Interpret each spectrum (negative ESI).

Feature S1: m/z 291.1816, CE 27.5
strong (>30%): 101.0245 [C4H5O3-] 59.0138 [C2H3O2-] 71.0139 [C3H3O2-] 85.0295 [C4H5O2-] 73.0295 [C3H5O2-]
medium (5-30%): 83.0139 [C4H3O2-] 113.0245 [C5H5O3-] 291.1795 [C14H27O6- (precursor)] 89.0245 99.0088
Level 2: Octyl beta-D-glucopyranoside | C14H28O6 | [M-H]- | C1(O)C(O)C(CO)OC(OCCCCCCCC)C1O A positional isomer or stereoisomer could give the same spectrum.

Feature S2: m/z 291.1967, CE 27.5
strong (>30%): 291.1966 [C18H27O3- (precursor)]
medium (5-30%): 165.1285 [C11H17O-] 247.2068 [C17H27O-] 273.1859 [C18H25O2-]
weak (<5%): 148.0891 163.1128 [C11H15O-] 166.1317 191.1444 [C13H19O-] 150.1048 248.2084
Likely formula C18H28O3 ([M-H]-, ion C18H27O3-). (p = 0.99).
Candidates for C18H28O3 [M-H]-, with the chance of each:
8-[3-oxo-2-[(E)-pent-2-enyl]cyclopenten-1-yl]octanoic acid, CCC=CCC1=C(CCCCCCCC(=O)O)CCC1=O 0.28
10-OPDA, CCC=CCC1C=CC(=O)C1CCCCCCCC(=O)O 0.12
CCCCC=CC1CCC(=O)C1CC=CCCCC(=O)O 0.04
not listed 0.56

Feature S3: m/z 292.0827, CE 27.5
strong (>30%): 119.0503 [C8H7O-] 146.0460 [C5H8NO4-] 128.0354 [C5H6NO3-] 145.0296 [C9H5O2-] 102.0561 [C4H8NO2-]
medium (5-30%): 292.0827 [C14H14NO6- (precursor)] 163.0402 [C9H7O3-] 274.0722 [C14H12NO5-] 202.0873 [C12H12NO2-]
weak (<5%): 117.0347 [C8H5O-]
Composition C14H14NO6-; not identified further. Class: Carboxylic acids and derivatives. (p = 1.00).

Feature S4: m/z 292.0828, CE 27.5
strong (>30%): 119.0503 [C8H7O-] 146.0459 [C5H8NO4-] 145.0296 [C9H5O2-] 292.0828 [C14H14NO6- (precursor)]
medium (5-30%): 128.0354 [C5H6NO3-] 163.0402 [C9H7O3-] 102.0562 [C4H8NO2-] 274.0723 [C14H12NO5-] 202.0877 [C12H12NO2-]
weak (<5%): 248.0927 [C13H14NO4-]
Composition C14H14NO6-; not identified further. (p = 1.00).

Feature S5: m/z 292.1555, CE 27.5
strong (>30%): 230.1548 [C15H20NO-] 204.1393 [C13H18NO-] 134.0976 [C9H12N-] 186.1286 [C13H16N-] 248.1292 [C14H18NO3-]
medium (5-30%): 189.1159 [C12H15NO-•] 190.1241 [C12H16NO-] 292.1573 [C16H22NO4- (precursor)] 212.1440 [C15H18N-] 60.9931 [CHO3-]
Likely formula C16H23NO4 ([M-H]-, ion C16H22NO4-). (p = 1.00).

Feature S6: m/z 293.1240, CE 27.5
strong (>30%): 293.1240 [C12H21O8- (precursor)] 131.0714 [C6H11O3-] 59.0138 [C2H3O2-]
medium (5-30%): 71.0138 [C3H3O2-] 89.0244 [C3H5O3-] 85.0658 [C5H9O-] 101.0244 [C4H5O3-] 119.0351 [C4H7O4-] 113.0246 [C5H5O3-]
weak (<5%): 85.0295 [C4H5O2-]
Likely formula C12H22O8 ([M-H]-, ion C12H21O8-). (p = 0.99).

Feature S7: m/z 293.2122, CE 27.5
strong (>30%): 293.2122 [C18H29O3- (precursor)]
medium (5-30%): 195.1389 [C12H19O2-] 223.1341 [C13H19O3-] 275.2015 [C18H27O2-] 256.1319
weak (<5%): 196.1465 228.1371 205.1232 221.1529 179.1435 [C12H19O-]
Lipid FA 18:3;O (C18H30O3, [M-H]-), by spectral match.

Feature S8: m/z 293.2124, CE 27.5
strong (>30%): 293.2120 [C18H29O3- (precursor)]
medium (5-30%): 113.0973 [C7H13O-] 221.1545 [C14H21O2-] 57.0344
weak (<5%): 236.1047 220.1469 [C14H20O2-•] 275.2015 [C18H27O2-] 59.0138 195.1391 [C12H19O2-] 193.1595 [C13H21O-]
[M-H]- of C18H30O3. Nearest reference: FA 18:3;O; the fit is partial. Only the carbons, unsaturation and extra oxygens of the chain are known.

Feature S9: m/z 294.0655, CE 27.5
strong (>30%): 61.9883 95.9524
medium (5-30%): 79.9574 96.9602 [HO4S-] 294.0663 [C10H16NO7S- (precursor)]
weak (<5%): 231.0698 163.0405 59.0139 119.0506
Formula only (level 4): ion C10H16NO7S-; adduct uncertain.

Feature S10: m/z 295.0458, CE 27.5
strong (>30%): 163.0401 [C9H7O3-] 119.0503 [C8H7O-]
medium (5-30%): 149.0092 [C4H5O6-] 87.0088 [C3H3O3-] 112.9882 [C4HO4-] 59.0138 [C2H3O2-]
weak (<5%): 164.0442 103.0037 [C3H3O4-] 72.9932 [C2HO3-]
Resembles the [M-H]- spectrum of caftaric acid (O=C(C=Cc1ccc(O)c(O)c1)OC(C(=O)O)C(O)C(=O)O, m/z 311.0409); the precursor differs by -O. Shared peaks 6, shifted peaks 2. Formula C13H12O8, [M-H]-. Most simply one oxygen fewer (a deoxy form), position undetermined. Treat the relationship as a lead only.

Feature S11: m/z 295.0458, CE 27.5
strong (>30%): 163.0401 [C9H7O3-] 149.0092 [C4H5O6-] 119.0503 [C8H7O-]
medium (5-30%): 87.0088 [C3H3O3-] 72.9932 [C2HO3-] 59.0138 [C2H3O2-] 103.0039 [C3H3O4-]
weak (<5%): 120.0535 164.0432 112.9879 [C4HO4-]
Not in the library, but it fragments like caftaric acid (O=C(C=Cc1ccc(O)c(O)c1)OC(C(=O)O)C(O)C(=O)O) offset by -15.9949 = -O. 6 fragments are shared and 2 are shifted. That gives C13H12O8 ([M-H]-). Reads as one oxygen fewer (a deoxy form).

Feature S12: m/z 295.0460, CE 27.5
strong (>30%): 163.0402 [C9H7O3-] 119.0504 [C8H7O-]
medium (5-30%): 112.9882 [C4HO4-] 149.0093 [C4H5O6-] 87.0089 [C3H3O3-] 59.0138 [C2H3O2-]
weak (<5%): 103.0041 164.0439
Likely formula C13H12O8 ([M-H]-, ion C13H11O8-). Class: Cinnamic acids and derivatives. (p = 1.00).
Candidates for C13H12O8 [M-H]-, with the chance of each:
Coutaric acid, O=C(C=Cc1ccc(O)cc1)OC(C(=O)O)C(O)C(=O)O 0.46
O=C(C=Cc1ccc(O)cc1)OC(=O)C(O)C(O)C(=O)O 0.05
not listed 0.49

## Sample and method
Study organism: Tamarindus indica
Acquired on: Q Exactive
Data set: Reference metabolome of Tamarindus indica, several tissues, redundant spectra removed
